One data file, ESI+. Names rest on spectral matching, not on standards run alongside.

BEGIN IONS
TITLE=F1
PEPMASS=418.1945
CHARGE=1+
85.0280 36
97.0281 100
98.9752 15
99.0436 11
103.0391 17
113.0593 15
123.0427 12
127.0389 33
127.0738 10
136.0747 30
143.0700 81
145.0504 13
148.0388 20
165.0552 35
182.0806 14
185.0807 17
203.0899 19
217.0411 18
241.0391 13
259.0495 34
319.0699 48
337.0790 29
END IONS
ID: The ion is C15H32NO12+. RT = 0.3 min

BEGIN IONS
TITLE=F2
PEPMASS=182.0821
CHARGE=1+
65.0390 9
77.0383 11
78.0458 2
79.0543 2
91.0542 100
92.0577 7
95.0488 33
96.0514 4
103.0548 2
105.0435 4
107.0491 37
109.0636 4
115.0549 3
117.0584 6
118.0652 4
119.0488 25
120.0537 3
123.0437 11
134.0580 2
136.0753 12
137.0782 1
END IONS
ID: Assigned ions: 107.0491 C7H7O+, 95.0488 C6H7O+, 91.0542 C7H7+. C9H11NO3, seen as [M+H]+. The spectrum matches Tyrosine, NC(Cc1ccc(O)cc1)C(=O)O (MSI level 2). RT = 0.3 min

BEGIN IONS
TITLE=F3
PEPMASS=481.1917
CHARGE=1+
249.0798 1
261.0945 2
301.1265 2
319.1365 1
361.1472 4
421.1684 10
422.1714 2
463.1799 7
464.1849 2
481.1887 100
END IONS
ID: C18H34NaO13+; most likely C18H34O13 as [M+Na]+. No structure assigned. RT = 0.5 min

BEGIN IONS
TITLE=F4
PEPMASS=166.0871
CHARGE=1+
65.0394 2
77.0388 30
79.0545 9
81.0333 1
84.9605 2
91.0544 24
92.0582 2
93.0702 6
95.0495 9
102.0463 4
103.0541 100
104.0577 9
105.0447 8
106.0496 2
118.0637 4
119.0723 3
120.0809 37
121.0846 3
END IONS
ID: Fragments: 120.0809 C8H10N+, 103.0541 C8H7+. [M+H]+, C9H11NO2, NC(Cc1ccccc1)C(=O)O, Phenylalanine [level 2]. RT = 0.5 min

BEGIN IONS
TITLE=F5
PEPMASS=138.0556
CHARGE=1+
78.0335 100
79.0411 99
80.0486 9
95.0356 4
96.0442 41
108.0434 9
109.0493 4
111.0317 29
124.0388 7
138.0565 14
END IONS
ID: Methyl nicotinate, C7H7NO2, [M+H]+, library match (level 2). SMILES COC(=O)c1cccnc1. RT = 1.2 min

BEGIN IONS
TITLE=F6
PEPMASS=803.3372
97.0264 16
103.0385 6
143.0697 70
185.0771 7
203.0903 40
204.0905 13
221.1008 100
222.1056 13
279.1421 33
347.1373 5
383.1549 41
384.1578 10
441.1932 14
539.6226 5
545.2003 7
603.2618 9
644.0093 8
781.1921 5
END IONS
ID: Unknown. RT = 2.3 min

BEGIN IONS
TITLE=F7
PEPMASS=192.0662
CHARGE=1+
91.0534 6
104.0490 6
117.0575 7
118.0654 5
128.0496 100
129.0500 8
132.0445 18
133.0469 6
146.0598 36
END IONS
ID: The precursor loses CH2O2 (formic acid (or H2O + CO)) to 146.0598. [M+H]+, C10H9NO3, c12ccccc1C(CC(=O)O)C(=O)N2, (2-oxo-2,3-dihydro-1H-indol-3-yl)acetic acid [level 2] Ambiguous: 2-oxo-1,2,3,4-tetrahydroquinoline-4-carboxylic acid (O=C1CC(C(=O)O)c2ccccc2N1) fits too. RT = 2.7 min

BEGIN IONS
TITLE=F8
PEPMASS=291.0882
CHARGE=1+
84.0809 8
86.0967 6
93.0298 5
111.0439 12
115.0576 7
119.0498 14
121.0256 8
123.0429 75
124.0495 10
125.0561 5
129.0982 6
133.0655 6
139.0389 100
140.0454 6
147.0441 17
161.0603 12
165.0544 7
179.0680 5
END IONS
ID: Neutral formula C15H14O6 ([M+H]+); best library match epicatechin, SMILES Oc1cc(O)c2c(c1)OC(c1ccc(O)c(O)c1)C(O)C2. Ambiguous: 3`,4,4`,5,7-Pentahydroxyflavan (Oc1cc(O)c2c(c1)OC(c1ccc(O)c(O)c1)CC2O) fits too. RT = 2.7 min

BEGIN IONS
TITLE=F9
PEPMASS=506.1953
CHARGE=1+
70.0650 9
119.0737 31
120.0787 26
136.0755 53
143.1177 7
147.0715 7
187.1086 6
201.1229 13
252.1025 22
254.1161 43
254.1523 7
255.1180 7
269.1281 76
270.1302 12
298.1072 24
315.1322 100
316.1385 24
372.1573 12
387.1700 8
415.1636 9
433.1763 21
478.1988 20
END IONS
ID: Assigned ions: 315.1322 C17H19N2O4+, 269.1281 C16H17N2O2+. C27H28N3O7+; most likely C27H27N3O7 as [M+H]+. No structure assigned. RT = 2.8 min.
Chance of each structure for C27H27N3O7 [M+H]+: NC1Cc2ccc(O)c(c2)Oc2ccc(cc2)CC(C(=O)O)NC(=O)C(Cc2ccc(O)cc2)NC1=O (in silico), p=0.14; NC1Cc2ccc(cc2)Oc2cc(ccc2O)CC(C(=O)O)N=C(O)C(Cc2ccc(O)cc2)N=C1O (in silico), p=0.03; none of these, p=0.83

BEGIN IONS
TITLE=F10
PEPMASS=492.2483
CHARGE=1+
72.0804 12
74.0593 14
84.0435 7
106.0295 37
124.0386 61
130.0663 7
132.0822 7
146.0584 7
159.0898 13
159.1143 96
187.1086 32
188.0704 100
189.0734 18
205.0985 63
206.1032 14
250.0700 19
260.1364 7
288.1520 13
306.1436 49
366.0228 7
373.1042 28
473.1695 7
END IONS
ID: C23H34N5O7+; most likely C23H33N5O7 as [M+H]+. No structure assigned. RT = 3.1 min.
Chance of each structure for C23H33N5O7 [M+H]+: CC(C)C(NC(=O)C(N)CO)C(=O)NC(C(=O)NC(Cc1c[nH]c2ccccc12)C(=O)O)C(C)O (in silico), p=0.21; none of these, p=0.79

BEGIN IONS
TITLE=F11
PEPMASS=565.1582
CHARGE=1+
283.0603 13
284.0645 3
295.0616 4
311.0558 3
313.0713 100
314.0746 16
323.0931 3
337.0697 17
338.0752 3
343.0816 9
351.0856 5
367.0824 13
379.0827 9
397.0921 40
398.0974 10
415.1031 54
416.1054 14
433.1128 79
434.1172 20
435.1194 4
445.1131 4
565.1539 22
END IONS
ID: Main product ions: 433.1128 C21H21O10+, 415.1031 C21H19O9+, 397.0921 C21H17O8+, 337.0697 C19H13O6+, 313.0713 C17H13O6+, 283.0603 C16H11O5+. The ion is C26H29O14+. Class: Flavonoids. RT = 3.2 min

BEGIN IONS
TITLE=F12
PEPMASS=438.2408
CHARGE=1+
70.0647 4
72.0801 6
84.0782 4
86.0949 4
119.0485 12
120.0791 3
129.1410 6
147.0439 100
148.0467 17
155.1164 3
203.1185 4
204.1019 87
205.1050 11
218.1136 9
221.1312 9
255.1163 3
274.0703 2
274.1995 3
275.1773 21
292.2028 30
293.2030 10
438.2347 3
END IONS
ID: Level 3: C25H31N3O4 | [M+H]+ | Dicoumaroyl Spermidine or isomer | O=C(C=Cc1ccc(O)cc1)NCCCCNCCCNC(=O)C=Cc1ccc(O)cc1. RT = 3.3 min

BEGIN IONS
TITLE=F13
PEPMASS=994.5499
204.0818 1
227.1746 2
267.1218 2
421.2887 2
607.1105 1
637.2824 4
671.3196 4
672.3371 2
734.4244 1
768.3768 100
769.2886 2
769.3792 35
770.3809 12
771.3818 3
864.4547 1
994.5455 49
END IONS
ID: Unassigned. RT = 3.5 min

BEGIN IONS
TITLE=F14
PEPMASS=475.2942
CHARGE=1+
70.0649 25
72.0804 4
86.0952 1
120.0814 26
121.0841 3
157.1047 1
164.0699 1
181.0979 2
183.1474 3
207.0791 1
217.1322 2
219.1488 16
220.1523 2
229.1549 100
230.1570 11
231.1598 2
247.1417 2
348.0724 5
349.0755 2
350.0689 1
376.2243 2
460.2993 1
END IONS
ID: C25H39N4O5+; most likely C25H38N4O5 as [M+H]+. No structure assigned. RT = 3.7 min.
Chance of each structure for C25H38N4O5 [M+H]+: CCC(C)C(NC(=O)C1CCCN1C(=O)C(Cc1ccccc1)NC(=O)C(N)C(C)C)C(=O)O (in silico), p=0.12; CC(C)CC(NC(=O)C1CCCN1C(=O)C(Cc1ccccc1)NC(=O)C(N)C(C)C)C(=O)O (in silico), p=0.05; none of these, p=0.83

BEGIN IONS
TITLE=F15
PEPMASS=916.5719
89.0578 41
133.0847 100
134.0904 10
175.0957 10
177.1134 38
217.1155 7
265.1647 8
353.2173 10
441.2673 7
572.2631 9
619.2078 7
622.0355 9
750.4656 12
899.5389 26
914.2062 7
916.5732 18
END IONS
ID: No confident match or formula. RT = 3.9 min

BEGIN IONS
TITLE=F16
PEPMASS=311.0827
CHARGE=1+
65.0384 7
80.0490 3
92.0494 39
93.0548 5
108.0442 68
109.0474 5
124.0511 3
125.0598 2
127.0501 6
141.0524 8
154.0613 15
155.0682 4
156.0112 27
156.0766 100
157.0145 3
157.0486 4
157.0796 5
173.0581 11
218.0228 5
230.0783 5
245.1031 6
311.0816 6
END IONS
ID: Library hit: Sulfadimethoxine; C12H14N4O4S; [M+H]+; O=S(=O)(Nc1cc(OC)nc(OC)n1)c1ccc(N)cc1. RT = 3.9 min

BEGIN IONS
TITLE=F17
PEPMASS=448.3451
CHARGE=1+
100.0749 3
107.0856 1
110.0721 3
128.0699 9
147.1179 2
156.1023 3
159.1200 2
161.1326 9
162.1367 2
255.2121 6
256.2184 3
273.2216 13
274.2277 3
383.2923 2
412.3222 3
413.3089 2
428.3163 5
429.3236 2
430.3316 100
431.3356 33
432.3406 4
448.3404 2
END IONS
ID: The ion is C27H46NO4+. Class: Steroids and steroid derivatives. RT = 4.1 min

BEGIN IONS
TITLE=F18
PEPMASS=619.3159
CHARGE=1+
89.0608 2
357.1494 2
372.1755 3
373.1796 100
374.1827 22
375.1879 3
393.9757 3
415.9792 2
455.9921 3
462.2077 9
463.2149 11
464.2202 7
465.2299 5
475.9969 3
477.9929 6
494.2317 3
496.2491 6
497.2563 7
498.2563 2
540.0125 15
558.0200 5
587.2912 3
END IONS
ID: C34H43N4O7+; most likely C34H42N4O7 as [M+H]+. No structure assigned. RT = 4.1 min

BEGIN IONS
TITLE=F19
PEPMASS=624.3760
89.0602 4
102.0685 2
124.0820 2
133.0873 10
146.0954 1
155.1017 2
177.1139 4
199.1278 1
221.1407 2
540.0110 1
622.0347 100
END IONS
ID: Unassigned. RT = 4.2 min

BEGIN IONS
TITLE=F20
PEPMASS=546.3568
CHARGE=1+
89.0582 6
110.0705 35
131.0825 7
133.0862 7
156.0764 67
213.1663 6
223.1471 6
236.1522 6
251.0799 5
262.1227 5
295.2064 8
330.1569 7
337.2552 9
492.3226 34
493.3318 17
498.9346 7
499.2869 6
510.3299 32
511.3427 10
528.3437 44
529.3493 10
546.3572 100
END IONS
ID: Tentative: His-CA (C30H47N3O6, [M+H]+), C1(O)CC2CC(O)CCC2(C)C2CC(O)C3(C)C(C(C)CCC(=O)NC(Cc4c[nH]cn4)C(=O)O)CCC3C12, or a close isomer. The spectrum does not separate it from His-bMCA (CC(CCC(=O)NC(Cc1c[nH]cn1)C(=O)O)C1CCC2C3C(O)C(O)C4CC(O)CCC4(C)C3CCC12C). RT = 4.3 min

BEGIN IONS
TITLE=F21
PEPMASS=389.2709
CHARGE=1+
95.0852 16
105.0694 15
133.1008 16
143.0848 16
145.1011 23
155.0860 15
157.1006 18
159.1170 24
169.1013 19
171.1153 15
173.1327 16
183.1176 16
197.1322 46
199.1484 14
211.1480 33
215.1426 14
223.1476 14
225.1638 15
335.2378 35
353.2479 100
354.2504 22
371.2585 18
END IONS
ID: Putatively 3alpha,6beta,7beta,12alpha-Tetrahydroxy-5beta-cholan-24-oic Acid (C24H40O6, [M+H-2H2O]+): C12CCC(C(C)CCC(=O)O)C1(C)C(O)CC1C2C(O)C(O)C2CC(O)CCC21C The isomer 1beta-Hydroxycholic acid (CC(CCC(=O)O)C1CCC2C3C(O)CC4CC(O)CC(O)C4(C)C3CC(O)C12C) fits about as well. RT = 4.4 min

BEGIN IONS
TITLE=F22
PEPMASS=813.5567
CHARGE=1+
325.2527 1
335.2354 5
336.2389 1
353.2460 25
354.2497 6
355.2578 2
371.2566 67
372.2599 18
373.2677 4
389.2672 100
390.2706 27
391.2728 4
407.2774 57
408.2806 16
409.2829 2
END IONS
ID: Assigned ions: 389.2672 C24H37O4+, 371.2566 C24H35O3+. The ion is C48H77O10+. RT = 4.6 min.
Chance of each structure for C24H38O5 [2M+H]+: 3-alpha-7-beta-12-keto, CC(CCC(=O)O)C1CCC2C3C(O)CC4CC(O)CCC4(C)C3CC(=O)C12C, p=0.30; none of these, p=0.70

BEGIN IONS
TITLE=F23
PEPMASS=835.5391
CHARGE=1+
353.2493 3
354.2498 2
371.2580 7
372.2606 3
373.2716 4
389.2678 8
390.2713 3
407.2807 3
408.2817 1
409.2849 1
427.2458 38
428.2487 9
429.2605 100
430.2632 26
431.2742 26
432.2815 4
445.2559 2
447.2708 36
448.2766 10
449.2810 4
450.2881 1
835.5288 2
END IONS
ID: The ion is C48H76NaO10+. RT = 4.7 min

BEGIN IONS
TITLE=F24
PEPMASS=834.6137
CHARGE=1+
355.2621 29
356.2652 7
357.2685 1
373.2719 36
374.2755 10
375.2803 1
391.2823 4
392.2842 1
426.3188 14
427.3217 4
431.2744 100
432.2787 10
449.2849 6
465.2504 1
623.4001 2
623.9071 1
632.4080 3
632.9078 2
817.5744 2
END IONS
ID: The ion is C48H84NO10+. Class: Steroids and steroid derivatives. RT = 5.3 min

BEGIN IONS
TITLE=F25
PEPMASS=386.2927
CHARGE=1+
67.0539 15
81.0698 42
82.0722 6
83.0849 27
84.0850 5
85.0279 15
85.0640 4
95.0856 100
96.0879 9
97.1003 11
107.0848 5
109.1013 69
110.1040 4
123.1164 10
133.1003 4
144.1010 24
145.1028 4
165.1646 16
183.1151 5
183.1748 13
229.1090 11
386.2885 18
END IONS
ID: Main product ions: 109.1013 C8H13+, 95.0856 C7H11+, 81.0698 C6H9+. The ion is C21H40NO5+. RT = 5.4 min

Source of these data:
Species: Homo sapiens
Acquired on: maXis
Preparation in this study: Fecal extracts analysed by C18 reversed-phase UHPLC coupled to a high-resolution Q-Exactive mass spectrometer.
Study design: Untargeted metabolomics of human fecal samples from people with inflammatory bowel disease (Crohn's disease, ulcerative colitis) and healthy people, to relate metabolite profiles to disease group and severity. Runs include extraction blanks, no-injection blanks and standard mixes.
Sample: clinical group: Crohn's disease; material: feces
Dataset: IBD Severity Part 2 Human Samples
Repository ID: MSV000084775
